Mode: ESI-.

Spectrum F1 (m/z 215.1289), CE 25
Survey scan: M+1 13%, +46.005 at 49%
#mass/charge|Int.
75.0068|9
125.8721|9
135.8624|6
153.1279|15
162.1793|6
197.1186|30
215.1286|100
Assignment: Ion C11H19O4-, likely [M-H]- of C11H20O4; structure open. Likely class: Fatty Acyls. It comes off at 21.0 min.
Fragment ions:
- 153.1279 = C10H17O-
- 197.1186 = C11H17O3-
- 215.1286 = precursor
Ranked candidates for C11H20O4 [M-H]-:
- 0.30 Undecanedioic acid, O=C(O)CCCCCCCCCC(=O)O
- 0.70 other

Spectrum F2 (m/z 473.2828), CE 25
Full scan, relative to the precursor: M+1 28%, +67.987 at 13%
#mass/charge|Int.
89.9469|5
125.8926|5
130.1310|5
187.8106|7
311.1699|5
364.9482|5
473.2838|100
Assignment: Unknown. It comes off at 18.4 min.

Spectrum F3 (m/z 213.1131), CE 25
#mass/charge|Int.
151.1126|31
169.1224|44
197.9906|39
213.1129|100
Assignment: Composition C11H17O4-; not identified further. It comes off at 23.4 min.
Fragment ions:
- 151.1126 = C10H15O-
- 169.1224 = C10H17O2-
- 213.1129 = precursor

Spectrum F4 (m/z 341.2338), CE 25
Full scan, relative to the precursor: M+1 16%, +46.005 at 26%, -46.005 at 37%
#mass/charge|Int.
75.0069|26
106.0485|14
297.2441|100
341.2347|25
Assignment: Composition C19H33O5-; not identified further. It comes off at 22.5 min.
Fragment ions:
- 297.2441 = C18H33O3-
- 341.2347 = precursor

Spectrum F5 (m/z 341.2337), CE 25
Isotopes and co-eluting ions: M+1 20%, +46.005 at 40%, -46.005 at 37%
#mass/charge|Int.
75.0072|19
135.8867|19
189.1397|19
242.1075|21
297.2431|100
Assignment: Composition C19H33O5-; not identified further. It comes off at 21.6 min.
Fragment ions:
- 297.2431 = C18H33O3-

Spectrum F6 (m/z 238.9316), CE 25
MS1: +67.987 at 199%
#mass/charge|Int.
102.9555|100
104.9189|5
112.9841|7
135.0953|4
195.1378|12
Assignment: No confident match or formula. It comes off at 19.0 min.

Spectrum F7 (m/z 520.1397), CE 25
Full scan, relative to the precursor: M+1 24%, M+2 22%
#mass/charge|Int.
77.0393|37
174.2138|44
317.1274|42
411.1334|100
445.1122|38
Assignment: Not annotated. It comes off at 18.9 min.

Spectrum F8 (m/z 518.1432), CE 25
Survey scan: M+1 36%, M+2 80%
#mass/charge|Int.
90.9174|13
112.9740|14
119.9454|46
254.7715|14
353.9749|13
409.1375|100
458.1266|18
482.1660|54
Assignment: No confident match or formula. It comes off at 19.6 min.

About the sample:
Sample origin: Homo sapiens
Mass spectrometer: Thermo Q Exactive Orbitrap
Run details: a blank or control run
This injection: method: negative ion mode; material: renal cancer cells; medium: DMEM with 10% fetal bovine serum; strain: RCC4; genotype: control shRNA (shNC); extract: methanol-chloroform lipid extraction
Project: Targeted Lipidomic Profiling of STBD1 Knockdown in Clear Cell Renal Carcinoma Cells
